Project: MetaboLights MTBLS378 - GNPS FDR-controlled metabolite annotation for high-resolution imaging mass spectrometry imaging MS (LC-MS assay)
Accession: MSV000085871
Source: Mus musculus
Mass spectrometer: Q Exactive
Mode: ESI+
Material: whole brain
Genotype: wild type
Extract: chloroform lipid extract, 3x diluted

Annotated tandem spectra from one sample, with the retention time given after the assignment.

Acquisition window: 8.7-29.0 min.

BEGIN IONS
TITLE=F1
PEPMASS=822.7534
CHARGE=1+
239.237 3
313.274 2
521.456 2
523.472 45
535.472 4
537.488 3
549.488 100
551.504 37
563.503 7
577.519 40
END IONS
triacylglycerol; TG 48:1; C51H96O6; [M+NH4]+. Retention time: 22.8 min.
Fragment ions: 523.472: C33H63O4+ | 549.488: C35H65O4+ | 551.504: C35H67O4+ | 563.503: C36H67O4+ | 577.519: C37H69O4+

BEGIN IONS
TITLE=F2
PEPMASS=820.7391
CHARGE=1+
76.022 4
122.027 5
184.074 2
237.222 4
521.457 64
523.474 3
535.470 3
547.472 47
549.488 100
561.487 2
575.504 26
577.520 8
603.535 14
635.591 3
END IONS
triacylglycerol; TG 48:2; C51H94O6; [M+NH4]+. Retention time: 22.5 min.
Fragment ions: 237.222: C16H29O+ | 521.457: C33H61O4+ | 547.472: C35H63O4+ | 549.488: C35H65O4+ | 575.504: C37H67O4+ | 577.520: C37H69O4+ | 603.535: C39H71O4+

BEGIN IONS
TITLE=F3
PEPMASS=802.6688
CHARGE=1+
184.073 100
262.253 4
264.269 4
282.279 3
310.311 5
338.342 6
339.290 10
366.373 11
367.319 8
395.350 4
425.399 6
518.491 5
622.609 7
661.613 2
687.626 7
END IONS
[M+H]+ of PC O-38:1, C46H92NO7P (rule-based lipid annotation). Retention time: 22.1 min.
Fragment ions: 262.253: C18H32N+ | 264.269: C18H34N+ | 310.311: C20H40NO+ | 338.342: C22H44NO+ | 339.290: C21H39O3+ | 366.373: C24H48NO+ | 425.399: C27H53O3+ | 518.491: C34H64NO2+ | 687.626: C45H83O4+

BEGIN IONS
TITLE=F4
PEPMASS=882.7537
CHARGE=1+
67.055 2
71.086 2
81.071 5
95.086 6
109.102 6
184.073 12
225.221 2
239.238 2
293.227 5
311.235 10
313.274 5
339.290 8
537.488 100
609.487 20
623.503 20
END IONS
[M+NH4]+ of TG 53:6, C56H96O6 (rule-based lipid annotation). Retention time: 22.5 min.
Fragment ions: 81.071: C6H9+ | 95.086: C7H11+ | 109.102: C8H13+ | 313.274: C19H37O3+ | 537.488: C34H65O4+ | 609.487: C40H65O4+ | 623.503: C41H67O4+

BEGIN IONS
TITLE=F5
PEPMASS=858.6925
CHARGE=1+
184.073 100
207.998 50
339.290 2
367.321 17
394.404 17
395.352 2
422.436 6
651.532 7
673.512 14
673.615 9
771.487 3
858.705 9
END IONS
[M+H]+ of PC 41:1, C49H96NO8P (rule-based lipid annotation). Only the total of carbons and double bonds is known. Retention time: 23.0 min.
Fragment ions: 367.321: C23H43O3+ | 394.404: C26H52NO+ | 422.436: C28H56NO+ | 651.532: C36H76O7P+

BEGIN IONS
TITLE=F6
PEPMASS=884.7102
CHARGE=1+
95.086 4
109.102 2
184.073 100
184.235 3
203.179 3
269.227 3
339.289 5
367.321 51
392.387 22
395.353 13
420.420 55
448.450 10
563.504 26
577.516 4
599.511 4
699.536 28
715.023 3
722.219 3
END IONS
Formula only (level 4): ion C51H99NO8P+; adduct uncertain. Retention time: 22.7 min.
Fragment ions: 339.289: C21H39O3+ | 367.321: C23H43O3+ | 392.387: C26H50NO+ | 395.353: C25H47O3+ | 420.420: C28H54NO+ | 448.450: C30H58NO+ | 563.504: C36H67O4+ | 577.516: C37H69O4+

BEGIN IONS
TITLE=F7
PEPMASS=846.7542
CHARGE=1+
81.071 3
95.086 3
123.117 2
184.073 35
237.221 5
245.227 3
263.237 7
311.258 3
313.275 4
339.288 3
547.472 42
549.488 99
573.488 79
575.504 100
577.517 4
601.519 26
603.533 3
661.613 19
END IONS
[M+NH4]+ of TG 50:3, C53H96O6 (rule-based lipid annotation). Retention time: 22.6 min.
Fragment ions: 237.221: C16H29O+ | 263.237: C18H31O+ | 547.472: C35H63O4+ | 549.488: C35H65O4+ | 573.488: C37H65O4+ | 575.504: C37H67O4+ | 601.519: C39H69O4+ | 661.613: C43H81O4+

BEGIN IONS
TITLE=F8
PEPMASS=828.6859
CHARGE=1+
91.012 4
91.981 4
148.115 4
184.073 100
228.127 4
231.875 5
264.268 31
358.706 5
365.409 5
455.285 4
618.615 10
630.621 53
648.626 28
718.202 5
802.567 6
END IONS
ether phosphatidylcholine; PC O-40:2; C48H94NO7P; [M+H]+. Retention time: 23.0 min.
Fragment ions: 264.268: C18H34N+ | 648.626: C42H82NO3+

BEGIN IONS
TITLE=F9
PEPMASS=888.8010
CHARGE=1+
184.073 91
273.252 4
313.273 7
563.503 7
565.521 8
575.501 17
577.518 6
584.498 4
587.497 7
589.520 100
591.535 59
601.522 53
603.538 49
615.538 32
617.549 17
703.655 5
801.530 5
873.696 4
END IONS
triacylglycerol; TG 53:3; C56H102O6; [M+NH4]+. Retention time: 23.1 min.
Fragment ions: 313.273: C19H37O3+ | 563.503: C36H67O4+ | 575.501: C37H67O4+ | 577.518: C37H69O4+ | 589.520: C38H69O4+ | 591.535: C38H71O4+ | 617.549: C40H73O4+

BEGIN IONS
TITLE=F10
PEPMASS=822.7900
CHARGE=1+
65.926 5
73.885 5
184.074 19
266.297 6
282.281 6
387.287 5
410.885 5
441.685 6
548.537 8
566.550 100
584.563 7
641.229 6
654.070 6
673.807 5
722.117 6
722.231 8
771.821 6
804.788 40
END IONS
The ion is C52H104NO5+. Retention time: 22.2 min.
Fragment ions: 566.550: C36H72NO3+

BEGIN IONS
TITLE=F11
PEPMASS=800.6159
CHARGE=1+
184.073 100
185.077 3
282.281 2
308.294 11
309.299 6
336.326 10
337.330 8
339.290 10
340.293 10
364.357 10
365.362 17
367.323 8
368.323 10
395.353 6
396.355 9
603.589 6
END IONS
The ion is C45H87NO8P+. Class: Glycerophospholipids. Retention time: 21.7 min.
Fragment ions: 308.294: C20H38NO+ | 336.326: C22H42NO+ | 339.290: C21H39O3+ | 364.357: C24H46NO+

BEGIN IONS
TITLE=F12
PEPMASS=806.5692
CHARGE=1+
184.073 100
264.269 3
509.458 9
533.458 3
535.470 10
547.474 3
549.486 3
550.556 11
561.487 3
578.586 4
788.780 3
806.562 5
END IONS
phosphatidylcholine; PC 38:6; C46H80NO8P; [M+H]+. Retention time: 22.5 min.
Fragment ions: 509.458: C32H61O4+ | 535.470: C34H63O4+ | 550.556: C36H72NO2+ | 806.562: precursor

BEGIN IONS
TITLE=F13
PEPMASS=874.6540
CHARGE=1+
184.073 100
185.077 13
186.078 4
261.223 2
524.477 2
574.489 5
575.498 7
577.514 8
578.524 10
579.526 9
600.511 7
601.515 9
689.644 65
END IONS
Fragments are those of a phosphatidylserine. Mass fits PS 42:1, C48H92NO10P, as [M+H]+. Sum composition; the individual chains are not resolved. Retention time: 22.7 min.
Fragment ions: 600.511: C35H71NO4P+ | 689.644: C45H85O4+

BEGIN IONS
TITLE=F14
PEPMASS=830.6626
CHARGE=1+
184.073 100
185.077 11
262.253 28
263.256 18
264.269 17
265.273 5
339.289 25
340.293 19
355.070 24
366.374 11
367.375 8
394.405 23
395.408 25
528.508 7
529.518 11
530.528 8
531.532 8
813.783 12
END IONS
PC 39:1, C47H92NO8P, [M+H]+; phosphatidylcholine by its class-specific fragments. Retention time: 22.4 min.
Fragment ions: 262.253: C18H32N+ | 339.289: C21H39O3+ | 366.374: C24H48NO+ | 394.405: C26H52NO+ | 529.518: C33H69O4+ | 530.528: C36H68NO+

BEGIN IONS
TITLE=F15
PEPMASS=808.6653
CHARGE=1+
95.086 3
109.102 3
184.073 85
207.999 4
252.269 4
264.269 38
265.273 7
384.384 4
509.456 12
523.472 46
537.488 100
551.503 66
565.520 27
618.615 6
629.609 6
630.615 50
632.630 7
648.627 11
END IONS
hexosylceramide; HexCer 18:1;O2/24:2; C48H89NO8; [M+H]+. Double-bond positions are not determined. Retention time: 22.9 min.
Fragment ions: 264.269: C18H34N+ | 509.456: C32H61O4+ | 523.472: C33H63O4+ | 537.488: C34H65O4+ | 551.503: C35H67O4+ | 565.520: C36H69O4+ | 648.627: C42H82NO3+

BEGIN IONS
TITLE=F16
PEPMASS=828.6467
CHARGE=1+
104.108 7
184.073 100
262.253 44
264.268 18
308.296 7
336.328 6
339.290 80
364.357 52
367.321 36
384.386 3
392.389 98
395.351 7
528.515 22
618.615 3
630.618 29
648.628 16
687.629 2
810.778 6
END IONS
The ion is C47H91NO8P+. Class: Glycerophospholipids. Retention time: 22.0 min.
Fragment ions: 104.108: C5H14NO+ | 262.253: C18H32N+ | 264.268: C18H34N+ | 339.290: C21H39O3+ | 364.357: C24H46NO+ | 367.321: C23H43O3+ | 392.389: C26H50NO+ | 395.351: C25H47O3+ | 630.618: C42H80NO2+ | 648.628: C42H82NO3+

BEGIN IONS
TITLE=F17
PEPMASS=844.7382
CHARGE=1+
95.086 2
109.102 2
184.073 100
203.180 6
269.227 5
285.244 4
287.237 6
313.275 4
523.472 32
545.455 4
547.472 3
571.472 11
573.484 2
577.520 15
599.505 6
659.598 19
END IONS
[M+NH4]+ of TG 50:4, C53H94O6 (rule-based lipid annotation). Retention time: 22.4 min.
Fragment ions: 269.227: C20H29+ | 287.237: C20H31O+ | 523.472: C33H63O4+ | 545.455: C35H61O4+ | 571.472: C37H63O4+ | 577.520: C37H69O4+ | 659.598: C43H79O4+

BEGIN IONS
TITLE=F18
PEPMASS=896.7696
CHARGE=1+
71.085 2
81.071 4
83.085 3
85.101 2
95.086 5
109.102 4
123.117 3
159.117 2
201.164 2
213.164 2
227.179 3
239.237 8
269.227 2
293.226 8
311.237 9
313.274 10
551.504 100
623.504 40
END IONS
Lipid: TG 54:6 (C57H98O6, [M+NH4]+). Retention time: 22.7 min.
Fragment ions: 95.086: C7H11+ | 239.237: C16H31O+ | 293.226: C22H29+ | 311.237: C22H31O+ | 313.274: C19H37O3+ | 551.504: C35H67O4+ | 623.504: C41H67O4+

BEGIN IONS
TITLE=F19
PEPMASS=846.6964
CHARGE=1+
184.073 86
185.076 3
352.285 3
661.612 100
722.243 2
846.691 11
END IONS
Level 3: PC 40:0 | C48H96NO8P | [M+H]+. Retention time: 23.2 min.
Fragment ions: 661.612: C43H81O4+ | 846.691: precursor

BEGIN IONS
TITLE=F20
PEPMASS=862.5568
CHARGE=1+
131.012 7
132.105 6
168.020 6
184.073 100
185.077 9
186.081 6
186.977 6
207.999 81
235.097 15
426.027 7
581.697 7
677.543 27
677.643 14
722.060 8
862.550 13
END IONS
The ion is C46H82NNaO10P+. Class: Glycerophospholipids. Retention time: 21.9 min.
Fragment ions: 186.977: C4H5NaO5P+ | 207.999: C3H8NNaO6P+ | 862.550: precursor

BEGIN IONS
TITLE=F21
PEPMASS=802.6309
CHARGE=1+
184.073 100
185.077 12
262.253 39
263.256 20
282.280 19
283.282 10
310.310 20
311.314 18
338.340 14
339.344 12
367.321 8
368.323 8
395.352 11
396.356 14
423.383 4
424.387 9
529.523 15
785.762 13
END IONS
phosphatidylcholine; PC 37:1; C45H88NO8P; [M+H]+. Retention time: 22.0 min.
Fragment ions: 262.253: C18H32N+ | 282.280: C18H36NO+ | 310.310: C20H40NO+ | 338.340: C22H44NO+ | 367.321: C23H43O3+ | 395.352: C25H47O3+ | 423.383: C27H51O3+ | 529.523: C36H67NO+•

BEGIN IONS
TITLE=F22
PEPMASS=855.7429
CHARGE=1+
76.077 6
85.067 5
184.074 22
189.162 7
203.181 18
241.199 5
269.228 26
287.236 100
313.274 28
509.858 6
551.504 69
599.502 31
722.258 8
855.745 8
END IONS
Ion C55H99O6+, likely [M+H]+ of C55H98O6; structure open. Class: Glycerolipids. Retention time: 22.8 min.
Fragment ions: 287.236: C20H31O+ | 313.274: C19H37O3+ | 551.504: C35H67O4+ | 599.502: C39H67O4+ | 855.745: precursor

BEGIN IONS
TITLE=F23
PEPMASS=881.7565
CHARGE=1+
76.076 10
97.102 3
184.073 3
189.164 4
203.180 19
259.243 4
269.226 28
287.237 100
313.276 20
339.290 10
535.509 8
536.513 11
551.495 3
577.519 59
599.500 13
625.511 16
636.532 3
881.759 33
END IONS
Ion formula probably C57H101O6+. Retention time: 22.8 min.
Fragment ions: 189.164: C14H21+ | 203.180: C15H23+ | 269.226: C20H29+ | 287.237: C20H31O+ | 339.290: C21H39O3+ | 535.509: C35H67O3+ | 577.519: C37H69O4+ | 881.759: precursor

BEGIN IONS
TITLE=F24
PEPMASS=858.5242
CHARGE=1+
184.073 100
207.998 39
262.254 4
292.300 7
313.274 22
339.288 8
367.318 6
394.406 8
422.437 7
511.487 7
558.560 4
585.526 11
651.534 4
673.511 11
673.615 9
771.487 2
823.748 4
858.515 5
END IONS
The ion is C46H78NNaO10P+. Class: Glycerophospholipids. Retention time: 22.8 min.
Fragment ions: 207.998: C3H8NNaO6P+ | 292.300: C20H38N+ | 313.274: C19H37O3+ | 339.288: C21H39O3+ | 367.318: C21H44NaO3+ | 511.487: C36H63O+ | 558.560: C38H72NO+ | 585.526: C42H67N+• | 651.534: C43H71O4+ | 858.515: precursor

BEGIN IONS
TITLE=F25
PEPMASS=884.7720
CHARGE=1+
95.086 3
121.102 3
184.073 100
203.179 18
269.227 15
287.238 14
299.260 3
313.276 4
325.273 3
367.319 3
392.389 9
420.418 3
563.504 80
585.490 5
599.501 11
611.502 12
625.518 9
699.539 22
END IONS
Lipid: TG 53:5 (C56H98O6, [M+NH4]+). Retention time: 22.6 min.
Fragment ions: 203.179: C15H23+ | 269.227: C20H29+ | 392.389: C26H50NO+ | 563.504: C36H67O4+ | 611.502: C40H67O4+ | 625.518: C41H69O4+

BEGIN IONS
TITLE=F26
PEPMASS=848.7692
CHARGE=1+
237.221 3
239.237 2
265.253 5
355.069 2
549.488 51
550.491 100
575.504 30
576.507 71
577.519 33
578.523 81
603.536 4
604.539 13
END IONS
[M+NH4]+ of TG 50:2, C53H98O6 (rule-based lipid annotation). Retention time: 22.8 min.
Fragment ions: 265.253: C18H33O+ | 549.488: C35H65O4+ | 575.504: C37H67O4+ | 577.519: C37H69O4+

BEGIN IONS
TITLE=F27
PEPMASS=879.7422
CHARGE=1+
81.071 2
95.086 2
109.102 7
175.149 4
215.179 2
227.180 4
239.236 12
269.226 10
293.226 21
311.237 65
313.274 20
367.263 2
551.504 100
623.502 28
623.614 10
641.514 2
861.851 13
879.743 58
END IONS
Ion C57H99O6+, likely [M+H]+ of C57H98O6; structure open. Class: Glycerolipids. Retention time: 22.6 min.
Fragment ions: 109.102: C8H13+ | 239.236: C16H31O+ | 269.226: C20H29+ | 293.226: C22H29+ | 311.237: C22H31O+ | 313.274: C19H37O3+ | 551.504: C35H67O4+ | 623.502: C41H67O4+ | 879.743: precursor

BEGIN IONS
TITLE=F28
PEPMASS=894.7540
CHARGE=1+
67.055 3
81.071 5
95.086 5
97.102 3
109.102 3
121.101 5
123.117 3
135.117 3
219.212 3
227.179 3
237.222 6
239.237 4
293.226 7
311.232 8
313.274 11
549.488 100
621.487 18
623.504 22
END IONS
Lipid: TG 54:7 (C57H96O6, [M+NH4]+). Only the total of carbons and double bonds is known. Retention time: 22.3 min.
Fragment ions: 81.071: C6H9+ | 95.086: C7H11+ | 121.101: C9H13+ | 237.222: C16H29O+ | 293.226: C22H29+ | 313.274: C19H37O3+ | 549.488: C35H65O4+ | 621.487: C41H65O4+ | 623.504: C41H67O4+

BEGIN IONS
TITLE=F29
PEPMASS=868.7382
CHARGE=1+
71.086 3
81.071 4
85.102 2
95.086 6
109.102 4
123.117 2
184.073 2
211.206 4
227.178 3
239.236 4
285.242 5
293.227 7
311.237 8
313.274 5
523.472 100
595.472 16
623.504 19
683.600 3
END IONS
[M+NH4]+ of TG 52:6, C55H94O6 (rule-based lipid annotation). Retention time: 22.2 min.
Fragment ions: 81.071: C6H9+ | 95.086: C7H11+ | 109.102: C8H13+ | 211.206: C14H27O+ | 285.242: C17H33O3+ | 293.227: C22H29+ | 311.237: C22H31O+ | 523.472: C33H63O4+ | 595.472: C39H63O4+ | 623.504: C41H67O4+
